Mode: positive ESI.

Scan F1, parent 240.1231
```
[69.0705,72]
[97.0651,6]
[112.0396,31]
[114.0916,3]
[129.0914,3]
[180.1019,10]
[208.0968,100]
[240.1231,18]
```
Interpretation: The ion is C12H18NO4+. Eluted at 3.6 min.
Annotated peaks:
- 69.0705 C5H9+ (C7H9NO4 lost)
- 97.0651 C6H9O+ (C6H9NO3 lost)
- 112.0396 C5H6NO2+ (C7H12O2 lost)
- 180.1019 C10H14NO2+ (C2H4O2 lost)
- 208.0968 C11H14NO3+ (CH4O lost)
- 240.1231 precursor

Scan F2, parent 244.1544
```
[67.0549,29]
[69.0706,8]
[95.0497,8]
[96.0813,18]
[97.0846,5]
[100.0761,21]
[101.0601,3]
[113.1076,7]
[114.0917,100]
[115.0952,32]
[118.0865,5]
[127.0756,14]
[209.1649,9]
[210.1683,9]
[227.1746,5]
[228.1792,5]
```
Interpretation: The ion is C12H22NO4+. Eluted at 3.6 min.
Annotated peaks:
- 67.0549 C5H7+ (C7H15NO4 lost)
- 69.0706 C5H9+ (C7H13NO4 lost)
- 95.0497 C6H7O+ (C6H15NO3 lost)
- 96.0813 C6H10N+ (C6H12O4 lost)
- 100.0761 C5H10NO+ (C7H12O3 lost)
- 114.0917 C6H12NO+ (C6H10O3 lost)
- 118.0865 C5H12NO2+ (C7H10O2 lost)
- 127.0756 C7H11O2+ (C5H11NO2 lost)

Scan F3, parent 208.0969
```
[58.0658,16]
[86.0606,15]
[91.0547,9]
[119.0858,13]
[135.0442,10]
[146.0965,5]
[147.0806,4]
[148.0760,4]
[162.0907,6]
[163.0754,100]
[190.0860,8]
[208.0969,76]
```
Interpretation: The ion is C11H14NO3+. Eluted at 3.6 min.
Annotated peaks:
- 58.0658 C3H8N+ (C8H6O3 lost)
- 86.0606 C4H8NO+ (C7H6O2 lost)
- 91.0547 C7H7+ (C4H7NO3 lost)
- 119.0858 C9H11+ (C2H3NO3 lost)
- 135.0442 C8H7O2+ (C3H7NO lost)
- 146.0965 C10H12N+ (CH2O3 lost)
- 147.0806 C10H11O+ (CH3NO2 lost)
- 163.0754 C10H11O2+ (CH3NO lost)
- 190.0860 C11H12NO2+ (H2O lost)
- 208.0969 precursor

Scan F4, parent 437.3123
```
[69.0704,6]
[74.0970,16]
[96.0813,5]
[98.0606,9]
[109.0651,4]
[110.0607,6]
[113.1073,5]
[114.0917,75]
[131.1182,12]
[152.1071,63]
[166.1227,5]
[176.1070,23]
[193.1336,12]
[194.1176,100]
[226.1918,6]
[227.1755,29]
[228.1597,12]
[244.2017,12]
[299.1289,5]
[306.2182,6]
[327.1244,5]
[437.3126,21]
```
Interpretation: Ion formula probably C23H41N4O4+. Eluted at 3.7 min.
Annotated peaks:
- 69.0704 C5H9+
- 74.0970 C4H12N+
- 96.0813 C6H10N+
- 98.0606 C5H8NO+
- 109.0651 C7H9O+
- 110.0607 C6H8NO+
- 113.1073 C6H13N2+
- 114.0917 C6H12NO+
- 131.1182 C6H15N2O+
- 152.1071 C9H14NO+
- 166.1227 C10H16NO+
- 176.1070 C11H14NO+
- 193.1336 C11H17N2O+
- 194.1176 C11H16NO2+
- 226.1918 C12H24N3O+
- 227.1755 C12H23N2O2+
- 228.1597 C12H22NO3+
- 306.2182 C17H28N3O2+ (C6H13NO2 lost)
- 437.3126 precursor

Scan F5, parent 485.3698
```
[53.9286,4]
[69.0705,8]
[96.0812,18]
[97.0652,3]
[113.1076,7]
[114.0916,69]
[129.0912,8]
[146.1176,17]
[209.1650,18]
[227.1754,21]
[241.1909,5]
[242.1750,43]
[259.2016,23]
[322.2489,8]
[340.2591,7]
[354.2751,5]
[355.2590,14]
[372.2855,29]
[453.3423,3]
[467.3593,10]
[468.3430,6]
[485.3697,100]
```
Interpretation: Likely formula C25H48N4O5 ([M+H]+, ion C25H49N4O5+). Eluted at 3.6 min.
Chance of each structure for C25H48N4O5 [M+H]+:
- COC(=O)CCCCCNC(=O)CCCCCNC(=O)CCCCCNC(=O)CCCCCN (in silico) 0.21
- none of these 0.79
Annotated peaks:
- 69.0705 C5H9+
- 96.0812 C6H10N+
- 97.0652 C6H9O+
- 113.1076 C6H13N2+
- 114.0916 C6H12NO+
- 129.0912 C7H13O2+
- 146.1176 C7H16NO2+
- 209.1650 C12H21N2O+
- 227.1754 C12H23N2O2+
- 241.1909 C13H25N2O2+
- 242.1750 C13H24NO3+
- 259.2016 C13H27N2O3+
- 322.2489 C18H32N3O2+ (C7H17NO3 lost)
- 354.2751 C19H36N3O3+ (C6H13NO2 lost)
- 467.3593 C25H47N4O4+ (H2O lost)
- 485.3697 precursor

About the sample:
Source given for the study: environmental samples
Acquired on: Q Exactive
Setting: CTD cast seawater
Method: LC-MS/MS positive mode, Q Exactive
Material: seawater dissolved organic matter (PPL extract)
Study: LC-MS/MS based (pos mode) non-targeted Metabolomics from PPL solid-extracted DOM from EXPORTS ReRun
